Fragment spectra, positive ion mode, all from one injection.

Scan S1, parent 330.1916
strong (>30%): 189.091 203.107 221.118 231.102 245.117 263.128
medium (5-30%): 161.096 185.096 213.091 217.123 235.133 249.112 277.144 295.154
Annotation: C16H28NO6+; most likely C16H24O6 as [M+NH4]+. No structure assigned. Eluted at 809 s.
Assigned peaks: 161.096 = C11H13O+ (loss of C5H15NO5); 185.096 = C13H13O+ (loss of C3H15NO5); 203.107 = C13H15O2+ (loss of C3H13NO4); 213.091 = C14H13O2+ (loss of C2H15NO4); 217.123 = C14H17O2+ (loss of C2H11NO4); 221.118 = C13H17O3+ (loss of C3H11NO3); 231.102 = C14H15O3+ (loss of C2H13NO3); 235.133 = C14H19O3+ (loss of C2H9NO3); 245.117 = C15H17O3+ (loss of CH11NO3); 249.112 = C14H17O4+ (loss of C2H11NO2); 263.128 = C15H19O4+ (loss of CH9NO2); 277.144 = C16H21O4+ (loss of 2 H2O + NH3); 295.154 = C16H23O5+ (loss of H2O + NH3)

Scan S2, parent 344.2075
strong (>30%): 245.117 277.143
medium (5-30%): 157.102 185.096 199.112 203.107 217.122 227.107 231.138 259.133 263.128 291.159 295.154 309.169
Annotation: C17H30NO6+; most likely C17H26O6 as [M+NH4]+. No structure assigned. Eluted at 807 s.
Assigned peaks: 157.102 = C12H13+ (loss of C5H17NO6); 185.096 = C13H13O+ (loss of C4H17NO5); 199.112 = C14H15O+ (loss of C3H15NO5); 217.122 = C14H17O2+ (loss of C3H13NO4); 227.107 = C15H15O2+ (loss of C2H15NO4); 231.138 = C15H19O2+ (loss of C2H11NO4); 245.117 = C15H17O3+ (loss of C2H13NO3); 259.133 = C16H19O3+ (loss of CH11NO3); 263.128 = C15H19O4+ (loss of C2H11NO2); 277.143 = C16H21O4+ (loss of CH9NO2); 291.159 = C17H23O4+ (loss of 2 H2O + NH3); 295.154 = C16H23O5+ (loss of CH7NO); 309.169 = C17H25O5+ (loss of H2O + NH3)

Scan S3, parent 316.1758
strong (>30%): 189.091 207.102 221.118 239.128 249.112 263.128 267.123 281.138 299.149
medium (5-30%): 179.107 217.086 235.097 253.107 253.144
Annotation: C15H26NO6+; most likely C15H22O6 as [M+NH4]+. No structure assigned. Eluted at 808 s.
Assigned peaks: 179.107 = C11H15O2+ (loss of C4H11NO4); 189.091 = C12H13O2+ (loss of C3H13NO4); 207.102 = C12H15O3+ (loss of C3H11NO3); 217.086 = C13H13O3+ (loss of C2H13NO3); 221.118 = C13H17O3+ (loss of C2H9NO3); 235.097 = C13H15O4+ (loss of C2H11NO2); 239.128 = C13H19O4+ (loss of C2H7NO2); 249.112 = C14H17O4+ (loss of CH9NO2); 253.107 = C13H17O5+ (loss of C2H9NO); 253.144 = C14H21O4+ (loss of CH5NO2); 263.128 = C15H19O4+ (loss of 2 H2O + NH3); 267.123 = C14H19O5+ (loss of CH7NO); 281.138 = C15H21O5+ (loss of H2O + NH3); 299.149 = C15H23O6+ (loss of NH3)

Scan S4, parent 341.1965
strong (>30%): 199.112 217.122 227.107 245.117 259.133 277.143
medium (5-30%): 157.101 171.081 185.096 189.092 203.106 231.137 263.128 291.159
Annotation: C18H29O6+; most likely C18H28O6 as [M+H]+. No structure assigned. Eluted at 808 s.
Assigned peaks: 157.101 = C12H13+ (loss of C6H16O6); 171.081 = C12H11O+ (loss of C6H18O5); 185.096 = C13H13O+ (loss of C5H16O5); 227.107 = C15H15O2+ (loss of C3H14O4); 231.137 = C15H19O2+ (loss of C3H10O4); 245.117 = C15H17O3+ (loss of C3H12O3); 259.133 = C16H19O3+ (loss of C2H10O3); 263.128 = C15H19O4+ (loss of C3H10O2); 277.143 = C16H21O4+ (loss of C2H8O2); 291.159 = C17H23O4+ (loss of CH6O2)

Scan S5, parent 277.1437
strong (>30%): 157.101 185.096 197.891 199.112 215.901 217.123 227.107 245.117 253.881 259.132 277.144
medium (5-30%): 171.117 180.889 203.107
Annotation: Composition C16H21O4+; not identified further. Eluted at 806 s.
Assigned peaks: 157.101 = C12H13+ (loss of C4H8O4); 171.117 = C13H15+ (loss of C3H6O4); 185.096 = C13H13O+ (loss of C3H8O3); 199.112 = C14H15O+ (loss of C2H6O3); 203.107 = C13H15O2+ (loss of C3H6O2); 217.123 = C14H17O2+ (loss of C2H4O2); 227.107 = C15H15O2+ (loss of CH6O2); 245.117 = C15H17O3+ (loss of CH4O); 259.132 = C16H19O3+ (loss of H2O); 277.144 = C16H21O4+ precursor

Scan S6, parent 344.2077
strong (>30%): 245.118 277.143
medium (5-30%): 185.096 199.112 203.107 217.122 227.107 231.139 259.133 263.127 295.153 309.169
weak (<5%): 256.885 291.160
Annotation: C17H30NO6+; most likely C17H26O6 as [M+NH4]+. No structure assigned. Eluted at 798 s.
Assigned peaks: 185.096 = C13H13O+ (loss of C4H17NO5); 199.112 = C14H15O+ (loss of C3H15NO5); 217.122 = C14H17O2+ (loss of C3H13NO4); 227.107 = C15H15O2+ (loss of C2H15NO4); 231.139 = C15H19O2+ (loss of C2H11NO4); 245.118 = C15H17O3+ (loss of C2H13NO3); 259.133 = C16H19O3+ (loss of CH11NO3); 263.127 = C15H19O4+ (loss of C2H11NO2); 277.143 = C16H21O4+ (loss of CH9NO2); 291.160 = C17H23O4+ (loss of 2 H2O + NH3); 295.153 = C16H23O5+ (loss of CH7NO); 309.169 = C17H25O5+ (loss of H2O + NH3)

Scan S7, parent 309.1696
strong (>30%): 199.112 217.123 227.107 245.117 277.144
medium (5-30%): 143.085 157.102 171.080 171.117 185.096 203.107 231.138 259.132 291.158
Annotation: Composition C17H25O5+; not identified further. May be an in-source fragment of S2. Eluted at 809 s.
Assigned peaks: 143.085 = C11H11+ (loss of C6H14O5); 157.102 = C12H13+ (loss of C5H12O5); 171.117 = C13H15+ (loss of C4H10O5); 199.112 = C14H15O+ (loss of C3H10O4); 203.107 = C13H15O2+ (loss of C4H10O3); 217.123 = C14H17O2+ (loss of C3H8O3); 227.107 = C15H15O2+ (loss of C2H10O3); 231.138 = C15H19O2+ (loss of C2H6O3); 245.117 = C15H17O3+ (loss of C2H8O2); 259.132 = C16H19O3+ (loss of CH6O2); 277.144 = C16H21O4+ (loss of CH4O); 291.158 = C17H23O4+ (loss of H2O)

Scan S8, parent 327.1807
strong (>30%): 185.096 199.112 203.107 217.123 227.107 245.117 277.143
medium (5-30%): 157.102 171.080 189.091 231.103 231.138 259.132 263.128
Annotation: C17H27O6+; most likely C17H26O6 as [M+H]+. No structure assigned. Eluted at 810 s.
Assigned peaks: 157.102 = C12H13+ (loss of C5H14O6); 171.080 = C12H11O+ (loss of C5H16O5); 199.112 = C14H15O+ (loss of C3H12O5); 217.123 = C14H17O2+ (loss of C3H10O4); 227.107 = C15H15O2+ (loss of C2H12O4); 231.103 = C14H15O3+ (loss of C3H12O3); 231.138 = C15H19O2+ (loss of C2H8O4); 245.117 = C15H17O3+ (loss of C2H10O3); 259.132 = C16H19O3+ (loss of CH8O3); 263.128 = C15H19O4+ (loss of C2H8O2); 277.143 = C16H21O4+ (loss of CH6O2)

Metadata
Source given for the study: environmental samples
Acquired on: Q Exactive
Study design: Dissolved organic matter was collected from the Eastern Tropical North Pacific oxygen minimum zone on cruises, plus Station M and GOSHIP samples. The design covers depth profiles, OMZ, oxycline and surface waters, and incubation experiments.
This injection: material: dissolved organic matter from seawater (PPL extract); extract: solid phase extraction (PPL), methanol; method: C18 reverse phase, Q Exactive, positive ESI
Title: Lab ETNP 2017 and 2018
